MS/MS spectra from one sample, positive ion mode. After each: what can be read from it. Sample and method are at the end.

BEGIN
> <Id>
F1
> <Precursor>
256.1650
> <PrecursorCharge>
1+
57.0696 = 13.7 (C4H9+ loss of C8H13N3O3)
70.0647 = 100.0 (C4H8N+ loss of C8H14N2O3)
89.0592 = 23.5
112.0751 = 100.0 (C6H10NO+ loss of C6H12N2O2)
115.0859 = 25.1 (C5H11N2O+ loss of C7H11NO2)
128.0701 = 16.9 (C6H10NO2+ loss of C6H12N2O)
133.0851 = 10.1
140.0699 = 96.3 (C7H10NO2+ loss of C5H12N2O)
177.7988 = 7.7
196.1696 = 9.6
END
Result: C12H22N3O3+; most likely C12H21N3O3 as [M+H]+. No structure assigned. RT = 164 s CE 35.

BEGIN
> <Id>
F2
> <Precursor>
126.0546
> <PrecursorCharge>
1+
53.0383 = 8.2 (C4H5+ loss of C2H3NO2)
54.0335 = 4.1 (C3H4N+ loss of C3H4O2)
56.0491 = 5.5 (C3H6N+ loss of C3H2O2)
70.0647 = 4.5 (C4H8N+ loss of C2O2)
71.0124 = 6.6 (C3H3O2+ loss of C3H5N)
80.0490 = 4.2 (C5H6N+ loss of CH2O2)
81.0331 = 7.0 (C5H5O+ loss of CH3NO)
108.0439 = 4.2 (C6H6NO+ loss of H2O)
109.0279 = 2.7 (C6H5O2+ loss of NH3)
126.0544 = 100.0 (precursor)
END
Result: The ion is C6H8NO2+. RT = 164 s CE 35.

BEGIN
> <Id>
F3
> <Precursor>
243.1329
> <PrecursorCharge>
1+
59.0601 = 86.1 (C2H7N2+ loss of C9H12O4)
70.0647 = 44.0 (C4H8N+ loss of C7H11NO4)
98.0595 = 100.0 (C5H8NO+ loss of C6H11NO3)
98.0812 = 10.1
99.0630 = 14.6
122.9403 = 11.2
126.0544 = 31.2 (C6H8NO2+ loss of C5H11NO2)
128.0695 = 13.7 (C6H10NO2+ loss of C5H9NO2)
197.1277 = 15.2 (C10H17N2O2+ loss of CH2O2)
234.9149 = 10.9
END
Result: C11H19N2O4+; most likely C11H18N2O4 as [M+H]+. No structure assigned. RT = 164 s CE 35.
Ranked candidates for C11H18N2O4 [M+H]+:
  CC(C)C(NC(=O)CN1CCCC1=O)C(=O)O (0.08)
  CC(C)C(NC(=O)C1CCCN1C=O)C(=O)O (in silico) (0.05)
  not listed (0.87)

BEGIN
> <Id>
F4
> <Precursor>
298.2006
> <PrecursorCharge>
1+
70.0648 = 100.0 (C4H8N+)
76.0388 = 46.2 (C2H6NO2+)
81.0694 = 27.3 (C6H9+)
86.0962 = 18.5 (C5H12N+)
87.0436 = 89.6 (C4H7O2+)
93.0695 = 31.6 (C7H9+)
121.1007 = 22.6 (C9H13+ loss of C7H15NO4)
144.0649 = 49.6 (C6H10NO3+ loss of C10H18O)
175.0957 = 18.7 (C8H15O4+ loss of C8H13N)
187.1473 = 41.9 (C14H19+ loss of C2H9NO4)
END
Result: The ion is C16H28NO4+. RT = 165 s CE 35.

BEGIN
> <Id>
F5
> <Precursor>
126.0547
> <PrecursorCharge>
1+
53.0383 = 9.1 (C4H5+ loss of C2H3NO2)
55.0539 = 3.5 (C4H7+ loss of C2HNO2)
56.0491 = 5.4 (C3H6N+ loss of C3H2O2)
70.0647 = 5.3 (C4H8N+ loss of C2O2)
71.0124 = 7.0 (C3H3O2+ loss of C3H5N)
80.0491 = 4.0 (C5H6N+ loss of CH2O2)
81.0331 = 7.5 (C5H5O+ loss of CH3NO)
98.0596 = 3.5 (C5H8NO+ loss of CO)
108.0438 = 4.1 (C6H6NO+ loss of H2O)
126.0544 = 100.0 (precursor)
END
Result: The ion is C6H8NO2+. Possibly formed in the source. RT = 167 s CE 35.

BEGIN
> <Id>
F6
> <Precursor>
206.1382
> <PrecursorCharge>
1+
58.0648 = 29.8 (C3H8N+ loss of C6H12O4)
67.0538 = 8.8 (C5H7+ loss of C4H13NO4)
74.0232 = 13.9 (C2H4NO2+ loss of C7H16O2)
76.0753 = 100.0 (C3H10NO+ loss of C6H10O3)
85.0644 = 8.3 (C5H9O+ loss of C4H11NO3)
95.0487 = 9.0 (C6H7O+ loss of C3H13NO3)
102.0544 = 19.4 (C4H8NO2+ loss of C5H12O2)
170.1169 = 15.8 (C9H16NO2+ loss of 2 H2O)
188.1274 = 25.9 (C9H18NO3+ loss of H2O)
206.1379 = 34.2 (precursor)
END
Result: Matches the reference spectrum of Dexpanthenol. Formula C9H19NO4, ion [M+H]+, structure CC(C)(CO)C(O)C(=O)NCCCO. No standard was run, so an isomer is possible. RT = 168 s CE 35.

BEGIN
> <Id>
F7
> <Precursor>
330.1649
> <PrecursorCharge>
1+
59.9381 = 4.7
68.9279 = 3.3
70.0648 = 5.6 (C4H8N+)
98.9838 = 5.4
100.0509 = 4.3
128.0700 = 100.0 (C6H10NO2+)
135.0072 = 3.7
156.0649 = 4.4 (C7H10NO3+ loss of C7H14N2O3)
180.8197 = 3.8
227.1381 = 24.4 (C11H19N2O3+ loss of C3H5NO3)
END
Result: C14H24N3O6+; most likely C14H23N3O6 as [M+H]+. No structure assigned. RT = 168 s CE 35.

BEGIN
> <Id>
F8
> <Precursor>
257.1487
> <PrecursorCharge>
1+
57.0695 = 17.3 (C4H9+)
70.0647 = 58.9 (C4H8N+ loss of C8H13NO4)
81.9975 = 5.4
85.0644 = 9.4 (C5H9O+ loss of C7H12N2O3)
112.0749 = 9.5 (C6H10NO+ loss of C6H11NO3)
113.0944 = 5.2
116.0700 = 100.0 (C5H10NO2+ loss of C7H11NO2)
150.8831 = 7.1
173.0915 = 10.1 (C7H13N2O3+ loss of C5H8O)
END
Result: C12H21N2O4+; most likely C12H20N2O4 as [M+H]+. No structure assigned. Class: Carboxylic acids and derivatives. RT = 168 s CE 35.
Ranked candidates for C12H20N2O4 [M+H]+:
  CC(C)CC(=O)NCC(=O)N1CCCC1C(=O)O (in silico) (0.07)
  CCCCC(=O)NCC(=O)N1CCCC1C(=O)O (in silico) (0.03)
  not listed (0.90)

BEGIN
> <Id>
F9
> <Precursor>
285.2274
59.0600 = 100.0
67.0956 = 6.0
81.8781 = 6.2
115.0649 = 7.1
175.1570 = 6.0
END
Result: Unassigned. RT = 169 s CE 35.

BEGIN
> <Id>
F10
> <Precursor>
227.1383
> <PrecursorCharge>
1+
55.0539 = 24.7 (C4H7+ loss of C7H12N2O3)
69.0695 = 32.2 (C5H9+ loss of C6H10N2O3)
79.0538 = 32.7 (C6H7+ loss of C5H12N2O3)
85.0643 = 51.3 (C5H9O+ loss of C6H10N2O2)
96.0802 = 100.0 (C6H10N+ loss of C5H9NO3)
100.1115 = 90.3 (C6H14N+ loss of C5H5NO3)
114.0907 = 89.1 (C6H12NO+ loss of C5H7NO2)
149.0952 = 29.1 (C10H13O+ loss of CH6N2O2)
166.1219 = 33.3 (C10H16NO+ loss of CH3NO2)
209.1638 = 79.3
END
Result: C11H19N2O3+; most likely C11H18N2O3 as [M+H]+. No structure assigned. RT = 171 s CE 35.

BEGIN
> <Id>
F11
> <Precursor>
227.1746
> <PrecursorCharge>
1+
69.0695 = 18.6 (C5H9+ loss of C7H14N2O2)
79.0539 = 14.0 (C6H7+ loss of C6H16N2O2)
85.0644 = 14.9 (C5H9O+ loss of C7H14N2O)
96.0803 = 41.8 (C6H10N+ loss of C6H13NO2)
100.1115 = 41.2 (C6H14N+ loss of C6H9NO2)
114.0907 = 39.4 (C6H12NO+ loss of C6H11NO)
149.0952 = 21.0 (C10H13O+ loss of C2H10N2O)
166.1220 = 14.1 (C10H16NO+ loss of C2H7NO)
209.1640 = 21.8 (C12H21N2O+ loss of H2O)
227.1745 = 100.0 (precursor)
END
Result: The ion is C12H23N2O2+. RT = 171 s CE 35.

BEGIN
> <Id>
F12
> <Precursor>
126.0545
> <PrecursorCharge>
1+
53.0383 = 10.1 (C4H5+ loss of C2H3NO2)
56.0491 = 7.1 (C3H6N+ loss of C3H2O2)
68.9967 = 2.9 (C3HO2+ loss of C3H7N)
70.0647 = 4.8 (C4H8N+ loss of C2O2)
71.0123 = 6.8 (C3H3O2+ loss of C3H5N)
80.0491 = 4.0 (C5H6N+ loss of CH2O2)
81.0330 = 7.1 (C5H5O+ loss of CH3NO)
98.0595 = 3.1 (C5H8NO+ loss of CO)
108.0438 = 4.6 (C6H6NO+ loss of H2O)
126.0544 = 100.0 (precursor)
END
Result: The ion is C6H8NO2+. Possibly formed in the source. RT = 171 s CE 35.

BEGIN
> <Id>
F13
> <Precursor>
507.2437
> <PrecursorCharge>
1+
86.0960 = 28.3 (C5H12N+)
136.0750 = 72.4 (C8H10NO+)
179.0694 = 51.6 (C10H11O3+)
196.0959 = 100.0 (C10H14NO3+)
197.1281 = 10.6 (C10H17N2O2+)
223.1069 = 37.8 (C11H15N2O3+)
283.1278 = 61.1 (C13H19N2O5+)
347.6653 = 11.2
429.2119 = 12.9 (C22H29N4O5+ loss of C2H6O3)
439.3851 = 11.9
END
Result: C24H35N4O8+; most likely C24H34N4O8 as [M+H]+. No structure assigned. RT = 172 s CE 35.
Ranked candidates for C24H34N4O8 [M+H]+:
  COC(=O)C(Cc1ccc(O)cc1)NC(=O)C(CO)NC(=O)C(CC(C)C)NC(=O)C1CCC(=O)N1 (in silico) (0.07)
  CCC(C)C(NC(=O)C1CCC(=O)N1)C(=O)NC(CO)C(=O)NC(Cc1ccc(O)cc1)C(=O)OC (in silico) (0.04)
  not listed (0.89)

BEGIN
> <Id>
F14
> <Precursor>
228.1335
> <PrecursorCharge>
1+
70.0647 = 8.5 (C4H8N+ loss of C6H10N2O3)
72.0441 = 9.6 (C3H6NO+ loss of C7H12N2O2)
72.0803 = 68.8 (C4H10N+ loss of C6H8N2O3)
84.0802 = 9.3 (C5H10N+ loss of C5H8N2O3)
98.0595 = 19.1 (C5H8NO+ loss of C5H10N2O2)
126.0543 = 8.9 (C6H8NO2+ loss of C4H10N2O)
129.1016 = 100.0 (C6H13N2O+ loss of C4H5NO2)
139.0495 = 19.3 (C6H7N2O2+ loss of C4H11NO)
139.0858 = 7.7 (C7H11N2O+ loss of C3H7NO2)
210.1229 = 57.1 (C10H16N3O2+ loss of H2O)
END
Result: C10H18N3O3+; most likely C10H17N3O3 as [M+H]+. No structure assigned. Class: Carboxylic acids and derivatives. RT = 172 s CE 35.

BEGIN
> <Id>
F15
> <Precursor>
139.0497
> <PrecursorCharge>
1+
66.0334 = 8.7 (C4H4N+ loss of C2H3NO2)
93.0442 = 50.3 (C5H5N2+ loss of CH2O2)
121.0390 = 100.0 (C6H5N2O+ loss of H2O)
END
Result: The ion is C6H7N2O2+. RT = 173 s CE 35.

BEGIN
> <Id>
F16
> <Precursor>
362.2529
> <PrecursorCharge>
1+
67.0538 = 32.4 (C5H7+)
76.0387 = 90.0 (C2H6NO2+)
81.0694 = 41.6 (C6H9+)
95.0850 = 75.5 (C7H11+)
109.1006 = 34.7 (C8H13+)
146.0596 = 23.2 (C9H8NO+)
215.1781 = 25.3 (C16H23+ loss of C2H13NO6)
251.1991 = 100.0 (C16H27O2+ loss of C2H9NO4)
308.2216 = 36.4
326.2318 = 40.5 (C18H32NO4+ loss of 2 H2O)
END
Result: C18H36NO6+; most likely C18H35NO6 as [M+H]+. No structure assigned. RT = 173 s CE 35.
Ranked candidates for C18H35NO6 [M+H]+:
  O=C(O)CNC(=O)CCCCCCCC(O)C(O)CCCCCCO (in silico) (0.19)
  not listed (0.81)

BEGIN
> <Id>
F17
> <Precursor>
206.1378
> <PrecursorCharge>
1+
58.0648 = 51.0 (C3H8N+ loss of C6H12O4)
67.0538 = 24.8 (C5H7+ loss of C4H13NO4)
76.0752 = 100.0 (C3H10NO+ loss of C6H10O3)
84.0440 = 28.3 (C4H6NO+ loss of C5H14O3)
88.0211 = 16.5
102.0544 = 34.2 (C4H8NO2+ loss of C5H12O2)
116.0523 = 28.1
170.1169 = 26.4 (C9H16NO2+ loss of 2 H2O)
188.1274 = 41.1 (C9H18NO3+ loss of H2O)
206.1378 = 39.7 (precursor)
END
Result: [M+H]+ of C9H19NO4. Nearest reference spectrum Dexpanthenol, CC(C)(CO)C(O)C(=O)NCCCO; the fit is partial, so an isomer is as likely. RT = 174 s CE 35.

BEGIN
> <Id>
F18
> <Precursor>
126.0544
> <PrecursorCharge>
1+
53.0383 = 7.8 (C4H5+ loss of C2H3NO2)
54.0335 = 3.2 (C3H4N+ loss of C3H4O2)
55.0539 = 2.9 (C4H7+ loss of C2HNO2)
56.0491 = 5.9 (C3H6N+ loss of C3H2O2)
71.0123 = 7.2 (C3H3O2+ loss of C3H5N)
80.0490 = 4.0 (C5H6N+ loss of CH2O2)
81.0330 = 5.9 (C5H5O+ loss of CH3NO)
98.0595 = 3.0 (C5H8NO+ loss of CO)
108.0439 = 4.8 (C6H6NO+ loss of H2O)
126.0543 = 100.0 (precursor)
END
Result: C6H8NO2+; most likely C6H7NO2 as [M+H]+. No structure assigned. RT = 175 s CE 35.
Ranked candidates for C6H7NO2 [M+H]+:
  2-methyl-4H-1,4-oxazepin-5-one, CC1=CNC(=O)C=CO1 (0.06)
  Cc1occc(=O)c1N (in silico) (0.04)
  Cc1c(N)occc1=O (in silico) (0.03)
  not listed (0.87)

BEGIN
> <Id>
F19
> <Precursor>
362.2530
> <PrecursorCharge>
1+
67.0538 = 39.6 (C5H7+)
76.0389 = 88.0 (C2H6NO2+)
81.0694 = 69.4 (C6H9+)
95.0850 = 82.3 (C7H11+)
109.1006 = 47.5 (C8H13+)
233.1891 = 51.4 (C16H25O+ loss of C2H11NO5)
251.1995 = 100.0 (C16H27O2+ loss of C2H9NO4)
280.2259 = 22.5 (C17H30NO2+ loss of CH6O4)
308.2207 = 43.1 (C18H30NO3+ loss of 3 H2O)
326.2315 = 82.3 (C18H32NO4+ loss of 2 H2O)
END
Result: C18H36NO6+; most likely C18H35NO6 as [M+H]+. No structure assigned. Class: Carboxylic acids and derivatives. RT = 176 s CE 35.
Ranked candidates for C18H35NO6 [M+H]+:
  O=C(O)CNC(=O)CCCCCCCC(O)C(O)CCCCCCO (in silico) (0.16)
  not listed (0.84)

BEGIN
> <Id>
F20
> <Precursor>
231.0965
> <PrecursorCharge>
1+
58.0648 = 4.9 (C3H8N+ loss of C6H7NO5)
68.0491 = 41.5 (C4H6N+ loss of C5H9NO5)
86.0595 = 28.0 (C4H8NO+ loss of C5H7NO4)
114.0544 = 100.0 (C5H8NO2+ loss of C4H7NO3)
117.9657 = 3.7
125.0702 = 4.1 (C6H9N2O+ loss of C3H6O4)
128.0700 = 23.6 (C6H10NO2+ loss of C3H5NO3)
142.0491 = 21.1 (C6H8NO3+ loss of C3H7NO2)
185.9485 = 3.3
203.1016 = 5.4 (C8H15N2O4+ loss of CO)
END
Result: C9H15N2O5+; most likely C9H14N2O5 as [M+H]+. No structure assigned. RT = 177 s CE 35.
Ranked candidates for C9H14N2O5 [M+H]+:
  COC(=O)CNC(=O)C1CC(O)CN1C=O (in silico) (0.15)
  CC(NC(=O)C1CC(O)CN1C=O)C(=O)O (in silico) (0.03)
  not listed (0.82)

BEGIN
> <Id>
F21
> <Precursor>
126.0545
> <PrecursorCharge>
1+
53.0382 = 7.6 (C4H5+ loss of C2H3NO2)
54.0334 = 3.7 (C3H4N+ loss of C3H4O2)
56.0491 = 5.7 (C3H6N+ loss of C3H2O2)
70.0646 = 4.2 (C4H8N+ loss of C2O2)
71.0123 = 6.8 (C3H3O2+ loss of C3H5N)
80.0490 = 3.5 (C5H6N+ loss of CH2O2)
81.0330 = 6.2 (C5H5O+ loss of CH3NO)
108.0437 = 3.6 (C6H6NO+ loss of H2O)
109.0277 = 3.2 (C6H5O2+ loss of NH3)
126.0542 = 100.0 (precursor)
END
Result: The ion is C6H8NO2+. RT = 178 s CE 35.

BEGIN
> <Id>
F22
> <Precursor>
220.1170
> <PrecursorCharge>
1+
67.0538 = 10.5 (C5H7+ loss of C4H11NO5)
90.0545 = 100.0 (C3H8NO2+ loss of C6H10O3)
91.1003 = 11.1
95.0487 = 13.5 (C6H7O+ loss of C3H11NO4)
116.0337 = 30.3 (C4H6NO3+ loss of C5H12O2)
124.0750 = 22.5 (C7H10NO+ loss of C2H8O4)
142.0857 = 12.8 (C7H12NO2+ loss of C2H6O3)
184.0960 = 26.9 (C9H14NO3+ loss of 2 H2O)
202.1067 = 25.4 (C9H16NO4+ loss of H2O)
220.1167 = 12.7 (precursor)
END
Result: pantothenic acid, C9H17NO5, [M+H]+, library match (level 2). SMILES CC(C)(CO)C(O)C(=O)NCCC(=O)O Regioisomers cannot be ruled out by MS2. RT = 179 s CE 35.

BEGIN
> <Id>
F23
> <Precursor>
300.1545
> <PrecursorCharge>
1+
72.0803 = 55.4 (C4H10N+)
89.0592 = 42.5 (C4H9O2+)
126.0541 = 15.1 (C6H8NO2+ loss of C7H14N2O3)
133.0851 = 16.6 (C6H13O3+ loss of C7H9N3O2)
144.0648 = 100.0 (C6H10NO3+ loss of C7H12N2O2)
172.0597 = 13.2 (C7H10NO4+ loss of C6H12N2O)
229.0805 = 10.6 (C9H13N2O5+ loss of C4H9N)
268.1280 = 20.7 (C12H18N3O4+ loss of CH4O)
282.2786 = 11.9
283.1750 = 12.3
END
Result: C13H22N3O5+; most likely C13H21N3O5 as [M+H]+. No structure assigned. RT = 180 s CE 35.

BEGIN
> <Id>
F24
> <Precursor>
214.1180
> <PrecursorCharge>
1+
59.0488 = 79.8 (C3H7O+ loss of C6H9N3O2)
86.0596 = 8.7 (C4H8NO+ loss of C5H8N2O2)
100.0754 = 5.0 (C5H10NO+ loss of C4H6N2O2)
101.0591 = 100.0 (C5H9O2+ loss of C4H7N3O)
111.0547 = 14.0 (C5H7N2O+ loss of C4H9NO2)
137.0702 = 8.4 (C7H9N2O+ loss of C2H7NO2)
148.0777 = 3.6
154.0967 = 52.1 (C7H12N3O+ loss of C2H4O2)
182.0916 = 50.6 (C8H12N3O2+ loss of CH4O)
214.1178 = 72.8 (precursor)
END
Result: C9H16N3O3+; most likely C9H15N3O3 as [M+H]+. No structure assigned. RT = 180 s CE 35.

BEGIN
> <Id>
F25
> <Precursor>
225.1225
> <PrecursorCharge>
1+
59.9118 = 5.0
59.9135 = 3.5
70.0648 = 8.1 (C4H8N+ loss of C7H9NO3)
84.0439 = 100.0 (C4H6NO+ loss of C7H11NO2)
86.0960 = 87.6 (C5H12N+ loss of C6H5NO3)
141.0654 = 4.6 (C6H9N2O2+ loss of C5H8O)
161.1820 = 4.0
197.1273 = 13.5 (C10H17N2O2+ loss of CO)
END
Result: The ion is C11H17N2O3+. RT = 180 s CE 35.
Ranked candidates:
  Pyroglutamylleucine, CC(C)CC(NC(=O)C1CCC(=O)N1)C(=O)O as [M+H-H2O]+ (0.14)
  CC(C)CC1NC(=O)C(CCC(=O)O)NC1=O as [M+H-H2O]+ (0.13)
  CC(C)CC1NC(=O)C2CC(=O)CN2C1=O as [M+H]+ (in silico) (0.03)
  not listed (0.70)

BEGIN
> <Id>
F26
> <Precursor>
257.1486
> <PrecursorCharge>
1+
55.0539 = 14.3 (C4H7+)
83.0852 = 16.8 (C6H11+ loss of C6H10N2O4)
84.0439 = 65.2 (C4H6NO+ loss of C8H15NO3)
101.0705 = 7.9 (C4H9N2O+ loss of C8H12O3)
111.0798 = 27.3 (C7H11O+ loss of C5H10N2O3)
129.0651 = 20.1 (C5H9N2O2+ loss of C7H12O2)
130.0493 = 100.0 (C5H8NO3+ loss of C7H13NO)
131.8297 = 7.7
147.0757 = 19.1 (C5H11N2O3+ loss of C7H10O)
257.1494 = 16.2 (precursor)
END
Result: C12H21N2O4+; most likely C12H20N2O4 as [M+H]+. No structure assigned. RT = 180 s CE 35.
Ranked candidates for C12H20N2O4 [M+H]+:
  N(2)-[(2E)-3-methylhex-2-enoyl]-glutamine, CCCC(C)=CC(=O)NC(CCC(N)=O)C(=O)O (0.17)
  5-amino-2-(hept-2-enoylamino)-5-oxopentanoic acid, CCCCC=CC(=O)NC(CCC(N)=O)C(=O)O (in silico) (0.06)
  not listed (0.77)

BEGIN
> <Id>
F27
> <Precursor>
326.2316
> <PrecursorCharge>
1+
67.0538 = 26.7 (C5H7+)
70.0647 = 62.1 (C4H8N+)
76.0388 = 60.0 (C2H6NO2+)
81.0695 = 38.7 (C6H9+)
93.0695 = 36.7 (C7H9+)
95.0849 = 37.1 (C7H11+)
186.2207 = 100.0 (C12H28N+ loss of C6H4O4)
187.1067 = 39.1
233.1880 = 21.9 (C16H25O+ loss of C2H7NO3)
251.1994 = 41.1 (C16H27O2+ loss of C2H5NO2)
END
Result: The ion is C18H32NO4+. RT = 181 s CE 35.

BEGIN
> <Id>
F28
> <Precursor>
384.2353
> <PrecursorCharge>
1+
70.0647 = 3.1 (C4H8N+)
86.0958 = 24.2 (C5H12N+)
98.0594 = 5.8 (C5H8NO+)
126.0538 = 2.5 (C6H8NO2+)
177.0362 = 2.8 (C4H10NaO6+)
183.0758 = 3.7
268.1643 = 6.1
296.1591 = 8.7
377.8308 = 2.9
384.2348 = 100.0 (precursor)
END
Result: C18H35NNaO6+; most likely C18H35NO6 as [M+Na]+. No structure assigned. Another ion of the same compound would help confirm this. RT = 181 s CE 35.

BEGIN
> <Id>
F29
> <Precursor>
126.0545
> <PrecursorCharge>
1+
53.0383 = 9.6 (C4H5+ loss of C2H3NO2)
54.0335 = 5.1 (C3H4N+ loss of C3H4O2)
56.0492 = 8.0 (C3H6N+ loss of C3H2O2)
70.0648 = 12.3 (C4H8N+ loss of C2O2)
71.0124 = 7.3 (C3H3O2+ loss of C3H5N)
81.0330 = 7.1 (C5H5O+ loss of CH3NO)
84.0803 = 5.0
98.0595 = 6.2 (C5H8NO+ loss of CO)
108.0438 = 5.3 (C6H6NO+ loss of H2O)
126.0544 = 100.0 (precursor)
END
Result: The ion is C6H8NO2+. RT = 181 s CE 35.

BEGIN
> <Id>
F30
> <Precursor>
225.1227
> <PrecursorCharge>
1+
84.0439 = 84.0 (C4H6NO+ loss of C7H11NO2)
86.0960 = 100.0 (C5H12N+ loss of C6H5NO3)
129.0652 = 7.1 (C5H9N2O2+ loss of C6H8O)
179.7812 = 7.1
197.1273 = 22.1 (C10H17N2O2+ loss of CO)
216.0630 = 7.7
END
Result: The ion is C11H17N2O3+. RT = 183 s CE 35.
Ranked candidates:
  Pyroglutamylleucine, CC(C)CC(NC(=O)C1CCC(=O)N1)C(=O)O as [M+H-H2O]+ (0.14)
  CC(C)CC1NC(=O)C(CCC(=O)O)NC1=O as [M+H-H2O]+ (0.13)
  CC(C)CC1NC(=O)C2CC(=O)CN2C1=O as [M+H]+ (in silico) (0.03)
  not listed (0.70)

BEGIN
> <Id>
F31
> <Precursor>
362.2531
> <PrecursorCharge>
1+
67.0539 = 61.1 (C5H7+)
76.0389 = 92.4 (C2H6NO2+)
81.0695 = 71.7 (C6H9+)
93.0694 = 36.1 (C7H9+)
95.0851 = 72.8 (C7H11+)
109.1006 = 69.2 (C8H13+)
215.1783 = 75.1 (C16H23+ loss of C2H13NO6)
233.1882 = 55.4 (C16H25O+ loss of C2H11NO5)
251.1998 = 100.0 (C16H27O2+ loss of C2H9NO4)
326.2321 = 82.7
END
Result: C18H36NO6+; most likely C18H35NO6 as [M+H]+. No structure assigned. RT = 183 s CE 35.
Ranked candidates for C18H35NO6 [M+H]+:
  O=C(O)CNC(=O)CCCCCCCC(O)C(O)CCCCCCO (in silico) (0.19)
  not listed (0.81)

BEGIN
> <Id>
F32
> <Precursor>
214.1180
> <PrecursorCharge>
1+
56.0034 = 23.1
59.0488 = 62.8 (C3H7O+ loss of C6H9N3O2)
66.9525 = 21.3
69.0331 = 25.9 (C4H5O+ loss of C5H11N3O2)
101.0591 = 100.0 (C5H9O2+ loss of C4H7N3O)
154.0970 = 36.4 (C7H12N3O+ loss of C2H4O2)
182.0917 = 49.4 (C8H12N3O2+ loss of CH4O)
184.9228 = 21.9
214.1186 = 88.1 (precursor)
END
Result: C9H16N3O3+; most likely C9H15N3O3 as [M+H]+. No structure assigned. RT = 183 s CE 35.

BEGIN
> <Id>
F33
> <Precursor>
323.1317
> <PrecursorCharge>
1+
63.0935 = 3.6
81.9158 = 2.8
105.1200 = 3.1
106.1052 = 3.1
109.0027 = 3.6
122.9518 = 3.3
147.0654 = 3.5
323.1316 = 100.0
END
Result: Unassigned. RT = 183 s CE 35.

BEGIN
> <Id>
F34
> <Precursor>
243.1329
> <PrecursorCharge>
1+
70.0647 = 100.0 (C4H8N+ loss of C7H11NO4)
84.0440 = 31.8 (C4H6NO+ loss of C7H13NO3)
86.0960 = 37.1 (C5H12N+ loss of C6H7NO4)
132.1013 = 11.7 (C6H14NO2+ loss of C5H5NO2)
146.1168 = 4.9 (C7H16NO2+ loss of C4H3NO2)
197.1277 = 11.4 (C10H17N2O2+ loss of CH2O2)
END
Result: The ion is C11H19N2O4+. RT = 183 s CE 35.

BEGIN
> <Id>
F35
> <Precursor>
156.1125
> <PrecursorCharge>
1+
51.9367 = 6.5
53.9563 = 5.0
58.0648 = 15.9 (C3H8N+ loss of C4H6N2O)
85.0755 = 23.0 (C4H9N2+ loss of C3H5NO)
111.0911 = 13.8 (C6H11N2+ loss of CH3NO)
111.0950 = 5.6
156.1125 = 100.0 (precursor)
END
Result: The ion is C7H14N3O+. RT = 184 s CE 35.

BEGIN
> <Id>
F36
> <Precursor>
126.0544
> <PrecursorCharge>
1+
53.0383 = 7.9 (C4H5+ loss of C2H3NO2)
54.0335 = 3.8 (C3H4N+ loss of C3H4O2)
55.0539 = 2.4 (C4H7+ loss of C2HNO2)
56.0491 = 5.1 (C3H6N+ loss of C3H2O2)
70.0647 = 4.9 (C4H8N+ loss of C2O2)
71.0123 = 6.6 (C3H3O2+ loss of C3H5N)
80.0490 = 3.3 (C5H6N+ loss of CH2O2)
81.0330 = 5.8 (C5H5O+ loss of CH3NO)
108.0439 = 4.6 (C6H6NO+ loss of H2O)
126.0544 = 100.0 (precursor)
END
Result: The ion is C6H8NO2+. RT = 184 s CE 35.

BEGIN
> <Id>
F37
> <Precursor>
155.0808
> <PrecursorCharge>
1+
67.0541 = 21.2 (C5H7+ loss of C2H4N2O2)
68.0232 = 17.4
73.0755 = 21.7 (C3H9N2+ loss of C4H2O2)
91.8611 = 17.6
129.8673 = 18.6
137.0705 = 31.1 (C7H9N2O+ loss of H2O)
148.0806 = 20.2
155.0808 = 100.0 (precursor)
END
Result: The ion is C7H11N2O2+. RT = 186 s CE 35.

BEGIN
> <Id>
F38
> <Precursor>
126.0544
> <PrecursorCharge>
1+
53.0382 = 10.1 (C4H5+ loss of C2H3NO2)
54.0335 = 4.4 (C3H4N+ loss of C3H4O2)
55.0539 = 3.1 (C4H7+ loss of C2HNO2)
56.0491 = 5.9 (C3H6N+ loss of C3H2O2)
70.0647 = 5.8 (C4H8N+ loss of C2O2)
71.0123 = 7.6 (C3H3O2+ loss of C3H5N)
80.0490 = 5.8 (C5H6N+ loss of CH2O2)
81.0331 = 5.9 (C5H5O+ loss of CH3NO)
108.0438 = 5.7 (C6H6NO+ loss of H2O)
126.0543 = 100.0 (precursor)
END
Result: The ion is C6H8NO2+. RT = 187 s CE 35.

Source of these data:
Sample origin: Homo sapiens
Instrument: Obitrap ID-X Tribrid
Time: 2-10 days (fresh, pre-placement)
Material: tibial bone
Method: HILIC, positive ESI, metabolomics
Clinical group: deceased body donor
Decomposition stage: Fresh
Study: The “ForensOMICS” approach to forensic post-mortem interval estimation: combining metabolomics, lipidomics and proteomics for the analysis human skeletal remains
